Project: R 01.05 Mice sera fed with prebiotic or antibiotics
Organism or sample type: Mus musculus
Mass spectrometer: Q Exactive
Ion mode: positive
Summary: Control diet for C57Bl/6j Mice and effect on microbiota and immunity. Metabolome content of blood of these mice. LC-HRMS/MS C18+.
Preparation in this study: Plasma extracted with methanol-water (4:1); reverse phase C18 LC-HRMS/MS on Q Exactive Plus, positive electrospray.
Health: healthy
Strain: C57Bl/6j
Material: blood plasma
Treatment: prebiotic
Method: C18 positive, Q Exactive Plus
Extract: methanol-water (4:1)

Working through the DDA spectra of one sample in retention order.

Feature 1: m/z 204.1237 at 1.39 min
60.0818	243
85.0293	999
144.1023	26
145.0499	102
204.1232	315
Ion formula C9H18NO4+; adduct and structure open.
Peak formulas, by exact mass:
  204.1232 = precursor
  145.0499 = C6H9O4+ loss of C3H9N
  85.0293 = C4H5O2+ loss of C5H13NO2
  60.0818 = C3H10N+ loss of C6H8O4

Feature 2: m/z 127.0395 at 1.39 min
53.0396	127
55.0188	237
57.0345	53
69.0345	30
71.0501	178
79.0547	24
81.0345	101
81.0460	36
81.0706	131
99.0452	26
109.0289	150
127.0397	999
Ion formula C6H7O3+; adduct and structure open. Likely class: Pyrans.
Peak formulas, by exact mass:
  127.0397 = precursor
  109.0289 = C6H5O2+ loss of H2O
  99.0452 = C5H7O2+ loss of CO
  81.0345 = C5H5O+ loss of CH2O2
  71.0501 = C4H7O+ loss of C2O2
  69.0345 = C4H5O+ loss of C2H2O2
  57.0345 = C3H5O+ loss of C3H2O2
  55.0188 = C3H3O+ loss of C3H4O2
  53.0396 = C4H5+ loss of C2H2O3

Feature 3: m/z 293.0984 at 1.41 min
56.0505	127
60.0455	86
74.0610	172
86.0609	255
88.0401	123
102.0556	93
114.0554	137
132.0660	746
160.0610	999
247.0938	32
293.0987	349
[M+H]+, C10H16N2O8, O=C(O)CN(CCN(CC(=O)O)CC(=O)O)CC(=O)O, EDTA [level 2].
Peak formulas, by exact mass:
  293.0987 = precursor
  247.0938 = C9H15N2O6+ loss of CH2O2
  160.0610 = C6H10NO4+ loss of C4H7NO4
  132.0660 = C5H10NO3+ loss of C5H7NO5
  114.0554 = C5H8NO2+ loss of C5H9NO6
  102.0556 = C4H8NO2+ loss of C6H9NO6
  88.0401 = C3H6NO2+
  86.0609 = C4H8NO+
  74.0610 = C3H8NO+
  60.0455 = C2H6NO+
  56.0505 = C3H6N+

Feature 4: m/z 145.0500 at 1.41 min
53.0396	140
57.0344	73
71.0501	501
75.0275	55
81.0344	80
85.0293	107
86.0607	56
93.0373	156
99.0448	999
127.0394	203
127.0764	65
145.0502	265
Ion formula C6H9O4+; adduct and structure open.
Peak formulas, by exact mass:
  145.0502 = precursor
  127.0394 = C6H7O3+ loss of H2O
  99.0448 = C5H7O2+ loss of CH2O2
  85.0293 = C4H5O2+ loss of C2H4O2
  81.0344 = C5H5O+ loss of CH2O2 + H2O
  71.0501 = C4H7O+ loss of C2H2O3
  57.0344 = C3H5O+ loss of C3H4O3
  53.0396 = C4H5+ loss of C2H4O4

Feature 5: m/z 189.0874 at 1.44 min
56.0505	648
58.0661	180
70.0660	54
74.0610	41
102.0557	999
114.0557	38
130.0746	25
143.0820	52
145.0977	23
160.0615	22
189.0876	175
Ion formula C7H13N2O4+; adduct and structure open. Likely class: Carboxylic acids and derivatives. Possibly formed in the source.
Peak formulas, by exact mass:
  189.0876 = precursor
  143.0820 = C6H11N2O2+ loss of CH2O2
  102.0557 = C4H8NO2+ loss of C3H5NO2
  74.0610 = C3H8NO+ loss of C4H5NO3
  70.0660 = C4H8N+ loss of C3H5NO4
  58.0661 = C3H8N+ loss of C4H5NO4
  56.0505 = C3H6N+ loss of C4H7NO4

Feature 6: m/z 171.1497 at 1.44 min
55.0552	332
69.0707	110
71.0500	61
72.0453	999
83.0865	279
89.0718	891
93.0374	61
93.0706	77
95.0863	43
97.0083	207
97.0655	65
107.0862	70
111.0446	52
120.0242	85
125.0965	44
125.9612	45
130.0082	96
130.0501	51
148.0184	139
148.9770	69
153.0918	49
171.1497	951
C9H19N2O+; most likely C9H18N2O as [M+H]+. No structure assigned.
Chance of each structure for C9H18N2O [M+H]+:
  3-Cyclohexyl-1,1-dimethylurea, CN(C)C(=O)NC1CCCCC1 37%
  something else 63%
Peak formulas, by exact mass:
  171.1497 = precursor
  125.0965 = C8H13O+ loss of CH6N2
  107.0862 = C8H11+ loss of CH8N2O
  97.0655 = C6H9O+ loss of C3H10N2
  95.0863 = C7H11+ loss of C2H8N2O
  93.0706 = C7H9+ loss of C2H10N2O
  89.0718 = C3H9N2O+ loss of C6H10
  83.0865 = C6H11+ loss of C3H8N2O
  72.0453 = C3H6NO+ loss of C6H13N
  71.0500 = C4H7O+ loss of C5H12N2
  69.0707 = C5H9+ loss of C4H10N2O
  55.0552 = C4H7+ loss of C5H12N2O

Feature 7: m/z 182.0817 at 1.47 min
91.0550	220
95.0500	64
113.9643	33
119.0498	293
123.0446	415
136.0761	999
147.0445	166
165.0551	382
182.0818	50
C9H11NO3, seen as [M+H]+. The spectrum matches Tyrosine, NC(Cc1ccc(O)cc1)C(=O)O (MSI level 2).
Peak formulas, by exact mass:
  182.0818 = precursor
  165.0551 = C9H9O3+ loss of NH3
  147.0445 = C9H7O2+ loss of H2O + NH3
  136.0761 = C8H10NO+ loss of CH2O2
  123.0446 = C7H7O2+ loss of C2H5NO
  119.0498 = C8H7O+ loss of CH5NO2
  95.0500 = C6H7O+ loss of C3H5NO2
  91.0550 = C7H7+ loss of C2H5NO3

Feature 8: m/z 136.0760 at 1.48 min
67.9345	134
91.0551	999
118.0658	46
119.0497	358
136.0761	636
Ion formula C8H10NO+; adduct and structure open. Possibly formed in the source.
Peak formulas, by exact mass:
  136.0761 = precursor
  119.0497 = C8H7O+ loss of NH3
  118.0658 = C8H8N+ loss of H2O
  91.0551 = C7H7+ loss of CH3NO

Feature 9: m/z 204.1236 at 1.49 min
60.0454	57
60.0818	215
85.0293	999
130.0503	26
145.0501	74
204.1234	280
Ion formula C9H18NO4+; adduct and structure open. Likely class: Carboxylic acids and derivatives.
Peak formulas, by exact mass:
  204.1234 = precursor
  145.0501 = C6H9O4+ loss of C3H9N
  85.0293 = C4H5O2+ loss of C5H13NO2
  60.0818 = C3H10N+ loss of C6H8O4
  60.0454 = C2H6NO+ loss of C7H12O3

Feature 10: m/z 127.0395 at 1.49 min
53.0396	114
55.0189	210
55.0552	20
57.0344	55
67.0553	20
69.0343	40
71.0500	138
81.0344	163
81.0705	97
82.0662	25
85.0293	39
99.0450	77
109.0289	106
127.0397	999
Ion formula C6H7O3+; adduct and structure open.
Peak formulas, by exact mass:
  127.0397 = precursor
  109.0289 = C6H5O2+ loss of H2O
  99.0450 = C5H7O2+ loss of CO
  85.0293 = C4H5O2+ loss of C2H2O
  81.0344 = C5H5O+ loss of CH2O2
  71.0500 = C4H7O+ loss of C2O2
  69.0343 = C4H5O+ loss of C2H2O2
  57.0344 = C3H5O+ loss of C3H2O2
  55.0552 = C4H7+ loss of C2O3
  55.0189 = C3H3O+ loss of C3H4O2
  53.0396 = C4H5+ loss of C2H2O3

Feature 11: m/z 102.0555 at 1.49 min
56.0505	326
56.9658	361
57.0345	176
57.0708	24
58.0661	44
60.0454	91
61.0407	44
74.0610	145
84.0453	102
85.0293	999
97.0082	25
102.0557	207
Ion formula C4H8NO2+; adduct and structure open. Possibly formed in the source.
Peak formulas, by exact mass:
  102.0557 = precursor
  85.0293 = C4H5O2+ loss of NH3
  84.0453 = C4H6NO+ loss of H2O
  74.0610 = C3H8NO+ loss of CO
  60.0454 = C2H6NO+ loss of C2H2O
  58.0661 = C3H8N+ loss of CO2
  57.0345 = C3H5O+ loss of CH3NO
  56.0505 = C3H6N+ loss of CH2O2

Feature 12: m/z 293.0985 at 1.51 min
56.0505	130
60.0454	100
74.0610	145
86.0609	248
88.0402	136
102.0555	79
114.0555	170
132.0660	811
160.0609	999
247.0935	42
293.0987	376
[M+H]+ of EDTA (C10H16N2O8); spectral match. O=C(O)CN(CCN(CC(=O)O)CC(=O)O)CC(=O)O.
Peak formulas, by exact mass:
  293.0987 = precursor
  247.0935 = C9H15N2O6+ loss of CH2O2
  160.0609 = C6H10NO4+ loss of C4H7NO4
  132.0660 = C5H10NO3+ loss of C5H7NO5
  114.0555 = C5H8NO2+ loss of C5H9NO6
  102.0555 = C4H8NO2+ loss of C6H9NO6
  88.0402 = C3H6NO2+
  86.0609 = C4H8NO+
  74.0610 = C3H8NO+
  60.0454 = C2H6NO+
  56.0505 = C3H6N+
